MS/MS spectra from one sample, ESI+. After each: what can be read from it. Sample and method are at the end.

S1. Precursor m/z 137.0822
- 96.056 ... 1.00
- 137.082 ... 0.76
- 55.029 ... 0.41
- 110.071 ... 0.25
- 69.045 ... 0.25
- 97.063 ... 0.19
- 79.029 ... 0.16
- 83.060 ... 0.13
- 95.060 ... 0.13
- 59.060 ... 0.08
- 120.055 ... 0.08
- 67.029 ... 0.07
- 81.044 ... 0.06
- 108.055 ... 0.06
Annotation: Composition C6H9N4+; not identified further. Eluted at 9.4 min.
Assigned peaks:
- 55.029: C2H3N2+
- 59.060: C2H7N2+
- 67.029: C3H3N2+
- 69.045: C3H5N2+
- 79.029: C4H3N2+
- 81.044: C4H5N2+
- 83.060: C4H7N2+
- 95.060: C5H7N2+
- 96.056: C4H6N3+
- 108.055: C5H6N3+
- 110.071: C5H8N3+
- 120.055: C6H6N3+
- 137.082: C6H9N4+ (precursor)

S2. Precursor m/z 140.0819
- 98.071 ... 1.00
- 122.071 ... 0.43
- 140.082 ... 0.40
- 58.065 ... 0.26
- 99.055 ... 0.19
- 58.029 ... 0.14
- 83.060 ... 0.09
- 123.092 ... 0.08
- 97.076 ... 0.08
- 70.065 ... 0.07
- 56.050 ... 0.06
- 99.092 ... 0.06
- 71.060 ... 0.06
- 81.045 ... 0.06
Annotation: Likely formula C6H9N3O ([M+H]+, ion C6H10N3O+). Eluted at 9.4 min.
Assigned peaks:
- 56.050: C3H6N+
- 58.029: C2H4NO+
- 58.065: C3H8N+
- 70.065: C4H8N+
- 71.060: C3H7N2+
- 81.045: C4H5N2+
- 83.060: C4H7N2+
- 97.076: C5H9N2+
- 98.071: C4H8N3+
- 99.055: C4H7N2O+
- 122.071: C6H8N3+
- 140.082: C6H10N3O+ (precursor)

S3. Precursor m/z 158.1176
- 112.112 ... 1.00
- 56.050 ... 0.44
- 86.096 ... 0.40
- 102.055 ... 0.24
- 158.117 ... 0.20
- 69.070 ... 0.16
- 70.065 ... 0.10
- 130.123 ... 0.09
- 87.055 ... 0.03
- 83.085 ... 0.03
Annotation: Likely formula C8H15NO2 ([M+H]+, ion C8H16NO2+). Likely class: Carboxylic acids and derivatives. Eluted at 9.4 min.
Candidates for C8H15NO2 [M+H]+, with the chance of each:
- 2-(ethenylamino)-4-methylpentanoic acid, C=CNC(CC(C)C)C(=O)O 13%
- 2-methyl-4-(2-methylpropyl)-1,3-oxazolidin-5-one, CC(C)CC1NC(C)OC1=O 4%
- other 83%
Assigned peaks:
- 56.050: C3H6N+
- 69.070: C5H9+
- 70.065: C4H8N+
- 86.096: C5H12N+
- 102.055: C4H8NO2+
- 112.112: C7H14N+
- 130.123: C7H16NO+
- 158.117: C8H16NO2+ (precursor)

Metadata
Source: Mus musculus
MS platform: Q Exactive
Dataset: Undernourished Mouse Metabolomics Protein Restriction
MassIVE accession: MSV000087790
